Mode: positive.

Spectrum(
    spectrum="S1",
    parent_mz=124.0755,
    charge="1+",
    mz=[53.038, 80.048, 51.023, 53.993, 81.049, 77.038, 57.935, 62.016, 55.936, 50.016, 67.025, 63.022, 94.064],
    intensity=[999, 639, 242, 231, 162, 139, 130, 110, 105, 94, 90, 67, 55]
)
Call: Likely formula C7H9NO ([M+H]+, ion C7H10NO+). Class: Pyridines and derivatives. Estimated probability 0.93. Observed at 29 s.
Peak formulas, by exact mass: m/z 51.023 C4H3+; m/z 53.038 C4H5+; m/z 63.022 C5H3+; m/z 77.038 C6H5+; m/z 80.048 C5H6N+; m/z 94.064 C6H8N+

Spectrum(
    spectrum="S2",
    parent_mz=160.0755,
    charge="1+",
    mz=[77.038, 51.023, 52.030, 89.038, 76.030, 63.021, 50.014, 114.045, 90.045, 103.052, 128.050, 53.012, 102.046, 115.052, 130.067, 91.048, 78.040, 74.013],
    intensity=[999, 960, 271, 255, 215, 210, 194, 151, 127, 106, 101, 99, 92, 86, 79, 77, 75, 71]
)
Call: Likely formula C10H9NO ([M+H]+, ion C10H10NO+). Estimated probability 0.95. Observed at 32 s.
Peak formulas, by exact mass: m/z 51.023 C4H3+; m/z 63.021 C5H3+; m/z 77.038 C6H5+; m/z 89.038 C7H5+; m/z 115.052 C9H7+; m/z 128.050 C9H6N+

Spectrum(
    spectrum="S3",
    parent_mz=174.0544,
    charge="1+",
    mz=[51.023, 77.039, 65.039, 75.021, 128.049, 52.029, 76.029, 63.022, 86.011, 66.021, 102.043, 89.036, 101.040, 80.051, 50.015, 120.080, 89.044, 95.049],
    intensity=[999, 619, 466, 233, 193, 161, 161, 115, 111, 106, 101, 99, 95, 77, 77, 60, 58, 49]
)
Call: The ion is C10H8NO2+. Estimated probability 0.98. Observed at 32 s.
Peak formulas, by exact mass: m/z 51.023 C4H3+; m/z 63.022 C5H3+; m/z 65.039 C5H5+; m/z 77.039 C6H5+; m/z 128.049 C9H6N+

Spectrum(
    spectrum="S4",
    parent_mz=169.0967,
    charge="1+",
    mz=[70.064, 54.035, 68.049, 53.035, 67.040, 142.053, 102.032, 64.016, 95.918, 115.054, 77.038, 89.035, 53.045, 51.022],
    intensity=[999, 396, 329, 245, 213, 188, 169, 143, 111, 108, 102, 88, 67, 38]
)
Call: Likely formula C8H12N2O2 ([M+H]+, ion C8H13N2O2+). Estimated probability 0.93. Observed at 39 s.
Peak formulas, by exact mass: m/z 54.035 C3H4N+; m/z 64.016 C4H2N+; m/z 68.049 C4H6N+; m/z 70.064 C4H8N+; m/z 77.038 C6H5+; m/z 89.035 C2H5N2O2+; m/z 102.032 C7H4N+

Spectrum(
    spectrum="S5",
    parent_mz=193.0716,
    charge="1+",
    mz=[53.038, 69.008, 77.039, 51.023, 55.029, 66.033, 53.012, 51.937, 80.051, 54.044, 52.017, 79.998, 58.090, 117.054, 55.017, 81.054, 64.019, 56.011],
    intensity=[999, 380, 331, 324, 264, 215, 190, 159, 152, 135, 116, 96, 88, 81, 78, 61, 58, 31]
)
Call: Formula C8H8N4O2 ([M+H]+), rings plus double bonds: 7. No structure assigned. Observed at 42 s.
Peak formulas, by exact mass: m/z 51.023 C4H3+; m/z 52.017 C3H2N+; m/z 53.012 C2HN2+; m/z 53.038 C4H5+; m/z 55.017 C3H3O+; m/z 55.029 C2H3N2+; m/z 64.019 C4H2N+; m/z 66.033 C4H4N+; m/z 69.008 C2HN2O+; m/z 77.039 C6H5+

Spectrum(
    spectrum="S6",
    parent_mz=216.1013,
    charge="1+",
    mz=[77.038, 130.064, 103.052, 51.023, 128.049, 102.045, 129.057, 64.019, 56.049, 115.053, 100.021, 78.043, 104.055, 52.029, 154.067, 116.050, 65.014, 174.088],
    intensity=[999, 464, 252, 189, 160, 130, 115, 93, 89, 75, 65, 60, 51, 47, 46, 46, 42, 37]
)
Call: Ion formula probably C13H14NO2+. Estimated probability 0.74. Observed at 46 s.
Peak formulas, by exact mass: m/z 51.023 C4H3+; m/z 56.049 C3H6N+; m/z 64.019 C4H2N+; m/z 77.038 C6H5+; m/z 115.053 C9H7+; m/z 116.050 C8H6N+; m/z 128.049 C9H6N+; m/z 130.064 C9H8N+

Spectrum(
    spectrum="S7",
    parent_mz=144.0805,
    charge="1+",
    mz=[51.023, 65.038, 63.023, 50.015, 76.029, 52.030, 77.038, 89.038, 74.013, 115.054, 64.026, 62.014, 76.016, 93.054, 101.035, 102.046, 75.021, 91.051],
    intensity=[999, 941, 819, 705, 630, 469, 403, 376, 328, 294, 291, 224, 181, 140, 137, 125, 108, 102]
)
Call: The ion is C10H10N+. Class: Quinolines and derivatives. Estimated probability 1.00. Observed at 49 s.
Peak formulas, by exact mass: m/z 51.023 C4H3+; m/z 63.023 C5H3+; m/z 65.038 C5H5+; m/z 77.038 C6H5+; m/z 89.038 C7H5+; m/z 115.054 C9H7+

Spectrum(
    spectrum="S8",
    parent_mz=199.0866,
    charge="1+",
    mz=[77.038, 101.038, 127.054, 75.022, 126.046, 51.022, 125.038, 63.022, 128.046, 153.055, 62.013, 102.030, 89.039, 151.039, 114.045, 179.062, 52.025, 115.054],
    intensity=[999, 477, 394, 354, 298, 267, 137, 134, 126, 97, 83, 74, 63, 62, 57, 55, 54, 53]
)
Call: Likely formula C12H10N2O ([M+H]+, ion C12H11N2O+). Estimated probability 0.97. Observed at 62 s.
Peak formulas, by exact mass: m/z 51.022 C4H3+; m/z 63.022 C5H3+; m/z 77.038 C6H5+; m/z 89.039 C7H5+; m/z 101.038 C8H5+; m/z 115.054 C9H7+; m/z 127.054 C10H7+

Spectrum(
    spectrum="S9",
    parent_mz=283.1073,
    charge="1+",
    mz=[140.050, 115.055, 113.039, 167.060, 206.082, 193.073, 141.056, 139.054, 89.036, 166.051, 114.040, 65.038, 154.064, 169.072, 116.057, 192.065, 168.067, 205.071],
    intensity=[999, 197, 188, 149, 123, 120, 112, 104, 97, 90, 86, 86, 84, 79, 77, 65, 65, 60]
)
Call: Likely formula C16H14N2O3 ([M+H]+, ion C16H15N2O3+). Class: Harmala alkaloids. Estimated probability 0.94. Observed at 65 s.
Peak formulas, by exact mass: m/z 65.038 C5H5+; m/z 113.039 C9H5+; m/z 115.055 C9H7+; m/z 139.054 C11H7+; m/z 140.050 C10H6N+; m/z 154.064 C11H8N+; m/z 167.060 C11H7N2+; m/z 192.065 C10H10NO3+; m/z 206.082 C11H12NO3+
Possible structures for C16H14N2O3 [M+H]+ (probability): COC(=O)CCC(=O)c1nccc2c1[nH]c1ccccc12 (in silico): 6%; O=C(O)CCCC(=O)c1nccc2c1[nH]c1ccccc12 (in silico): 4%; not listed: 90%

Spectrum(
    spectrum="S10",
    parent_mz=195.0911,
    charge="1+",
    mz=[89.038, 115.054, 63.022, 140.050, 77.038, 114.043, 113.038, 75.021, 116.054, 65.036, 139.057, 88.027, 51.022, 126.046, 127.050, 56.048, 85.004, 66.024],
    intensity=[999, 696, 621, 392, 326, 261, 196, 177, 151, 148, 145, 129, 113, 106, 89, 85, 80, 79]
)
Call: The ion is C13H11N2+. Estimated probability 1.00. Observed at 67 s.
Peak formulas, by exact mass: m/z 51.022 C4H3+; m/z 56.048 C3H6N+; m/z 63.022 C5H3+; m/z 77.038 C6H5+; m/z 89.038 C7H5+; m/z 113.038 C9H5+; m/z 115.054 C9H7+; m/z 140.050 C10H6N+

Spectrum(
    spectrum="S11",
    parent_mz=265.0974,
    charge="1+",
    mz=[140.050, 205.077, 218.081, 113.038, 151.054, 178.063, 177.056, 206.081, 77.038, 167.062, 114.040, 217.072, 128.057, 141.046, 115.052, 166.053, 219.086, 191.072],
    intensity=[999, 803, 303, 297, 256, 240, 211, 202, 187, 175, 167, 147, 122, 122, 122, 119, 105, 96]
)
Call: Likely formula C16H12N2O2 ([M+H]+, ion C16H13N2O2+). Estimated probability 0.96. Observed at 75 s.
Peak formulas, by exact mass: m/z 77.038 C6H5+; m/z 113.038 C9H5+; m/z 115.052 C9H7+; m/z 140.050 C10H6N+; m/z 141.046 C9H5N2+; m/z 151.054 C12H7+; m/z 178.063 C13H8N+; m/z 205.077 C14H9N2+
Possible structures for C16H12N2O2 [M+H]+ (probability): Perlolyrine, OCc1ccc(-c2nccc3c2[nH]c2ccccc23)o1: 22%; 2-(1H-indolizino[8,7-b]indol-2-yl)acetic acid, O=C(O)CC1=Cn2ccc3c4ccccc4nc-3c2C1: 7%; [2-(9H-pyrido[3,4-b]indol-1-yl)furan-3-yl]methanol, OCc1ccoc1-c1nccc2c1[nH]c1ccccc12: 3%; not listed: 68%

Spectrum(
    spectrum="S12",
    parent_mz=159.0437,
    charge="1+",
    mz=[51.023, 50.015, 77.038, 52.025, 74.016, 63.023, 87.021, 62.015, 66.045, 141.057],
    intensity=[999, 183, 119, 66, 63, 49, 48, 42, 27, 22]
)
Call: The ion is C10H7O2+. Estimated probability 1.00. Observed at 84 s.
Peak formulas, by exact mass: m/z 51.023 C4H3+; m/z 63.023 C5H3+; m/z 77.038 C6H5+

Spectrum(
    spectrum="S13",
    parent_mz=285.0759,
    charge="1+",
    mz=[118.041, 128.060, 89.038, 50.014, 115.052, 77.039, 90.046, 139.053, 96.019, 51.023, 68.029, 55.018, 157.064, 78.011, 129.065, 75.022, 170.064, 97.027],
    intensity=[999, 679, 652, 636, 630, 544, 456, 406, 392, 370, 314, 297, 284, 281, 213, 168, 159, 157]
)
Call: Likely formula C16H12O5 ([M+H]+, ion C16H13O5+). Estimated probability 1.00. Observed at 90 s.
Peak formulas, by exact mass: m/z 51.023 C4H3+; m/z 55.018 C3H3O+; m/z 77.039 C6H5+; m/z 89.038 C7H5+; m/z 97.027 C5H5O2+; m/z 139.053 C11H7+; m/z 157.064 C11H9O+
Possible structures for C16H12O5 [M+H]+ (probability): Glycitein, COc1cc2c(=O)c(-c3ccc(O)cc3)coc2cc1O: 46%; Genkwanin, COc1cc(O)c2c(=O)cc(-c3ccc(O)cc3)oc2c1: 9%; Prunetin, COc1cc(O)c2c(=O)c(-c3ccc(O)cc3)coc2c1: 7%; not listed: 38%

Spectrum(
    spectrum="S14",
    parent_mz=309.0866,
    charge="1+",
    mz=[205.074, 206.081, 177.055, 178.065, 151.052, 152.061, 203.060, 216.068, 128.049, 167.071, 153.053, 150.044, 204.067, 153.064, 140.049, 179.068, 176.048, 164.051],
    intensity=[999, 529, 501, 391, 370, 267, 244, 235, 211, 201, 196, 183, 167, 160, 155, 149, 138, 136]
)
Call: Likely formula C17H12N2O4 ([M+H]+, ion C17H13N2O4+). Estimated probability 0.94. Observed at 93 s.
Peak formulas, by exact mass: m/z 128.049 C9H6N+; m/z 140.049 C10H6N+; m/z 177.055 C10H9O3+; m/z 178.065 C13H8N+; m/z 205.074 C14H9N2+
Possible structures for C17H12N2O4 [M+H]+ (probability): Flazin, O=C(O)c1cc2c([nH]c3ccccc32)c(-c2ccc(CO)o2)n1: 36%; O=C(O)C(=Cc1c[nH]c2ncccc12)c1ccc2c(c1)OCO2: 4%; not listed: 60%

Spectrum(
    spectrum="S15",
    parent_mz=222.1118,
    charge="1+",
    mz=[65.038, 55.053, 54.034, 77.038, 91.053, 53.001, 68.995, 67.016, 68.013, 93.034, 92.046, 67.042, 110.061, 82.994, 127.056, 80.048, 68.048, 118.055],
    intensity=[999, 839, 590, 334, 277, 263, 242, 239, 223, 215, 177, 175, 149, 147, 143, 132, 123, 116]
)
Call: Likely formula C12H15NO3 ([M+H]+, ion C12H16NO3+). Estimated probability 0.92. Observed at 95 s.
Peak formulas, by exact mass: m/z 53.001 C3HO+; m/z 54.034 C3H4N+; m/z 55.053 C4H7+; m/z 65.038 C5H5+; m/z 68.013 C3H2NO+; m/z 68.048 C4H6N+; m/z 68.995 C3HO2+; m/z 77.038 C6H5+; m/z 80.048 C5H6N+; m/z 91.053 C7H7+; m/z 93.034 C6H5O+; m/z 110.061 C6H8NO+

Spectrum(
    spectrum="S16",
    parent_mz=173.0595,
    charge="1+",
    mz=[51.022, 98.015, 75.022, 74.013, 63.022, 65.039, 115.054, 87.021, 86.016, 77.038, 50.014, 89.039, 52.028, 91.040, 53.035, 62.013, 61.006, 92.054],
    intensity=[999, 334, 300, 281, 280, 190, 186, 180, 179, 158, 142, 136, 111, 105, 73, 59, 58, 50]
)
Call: The ion is C11H9O2+. Estimated probability 0.98. Observed at 98 s.
Peak formulas, by exact mass: m/z 51.022 C4H3+; m/z 63.022 C5H3+; m/z 65.039 C5H5+; m/z 77.038 C6H5+; m/z 89.039 C7H5+; m/z 115.054 C9H7+

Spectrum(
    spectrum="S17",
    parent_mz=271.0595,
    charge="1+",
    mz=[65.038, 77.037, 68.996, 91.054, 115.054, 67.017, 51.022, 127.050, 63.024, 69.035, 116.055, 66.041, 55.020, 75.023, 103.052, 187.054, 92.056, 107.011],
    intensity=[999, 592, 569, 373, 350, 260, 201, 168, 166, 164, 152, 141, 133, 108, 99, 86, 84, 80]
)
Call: The ion is C15H11O5+. Estimated probability 1.00. Observed at 99 s.
Peak formulas, by exact mass: m/z 51.022 C4H3+; m/z 63.024 C5H3+; m/z 65.038 C5H5+; m/z 67.017 C4H3O+; m/z 68.996 C3HO2+; m/z 69.035 C4H5O+; m/z 77.037 C6H5+; m/z 91.054 C7H7+; m/z 115.054 C9H7+

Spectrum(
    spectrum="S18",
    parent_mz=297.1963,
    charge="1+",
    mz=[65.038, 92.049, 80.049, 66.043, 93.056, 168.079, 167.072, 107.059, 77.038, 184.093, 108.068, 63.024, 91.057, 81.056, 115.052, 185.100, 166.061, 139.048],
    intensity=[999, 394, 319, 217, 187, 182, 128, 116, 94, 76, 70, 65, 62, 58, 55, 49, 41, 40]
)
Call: Likely formula C19H24N2O ([M+H]+, ion C19H25N2O+). Class: Benzene and substituted derivatives. Estimated probability 0.98. Observed at 144 s.
Peak formulas, by exact mass: m/z 63.024 C5H3+; m/z 65.038 C5H5+; m/z 77.038 C6H5+; m/z 80.049 C5H6N+; m/z 92.049 C6H6N+; m/z 107.059 C6H7N2+; m/z 115.052 C9H7+; m/z 168.079 C12H10N+
Possible structures for C19H24N2O [M+H]+ (probability): N-(4-anilinophenyl)heptanamide, CCCCCCC(=O)Nc1ccc(Nc2ccccc2)cc1: 24%; not listed: 76%

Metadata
Organism: Antarctic bacteria
Acquired on: Agilent QTOF
Preparation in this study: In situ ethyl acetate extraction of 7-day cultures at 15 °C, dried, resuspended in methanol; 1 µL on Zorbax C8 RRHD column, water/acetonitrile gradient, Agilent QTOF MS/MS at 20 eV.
Medium: IMA
Title: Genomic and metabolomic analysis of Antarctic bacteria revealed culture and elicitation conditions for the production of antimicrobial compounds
Tags: Metabolome, Antarctic, Bacteria
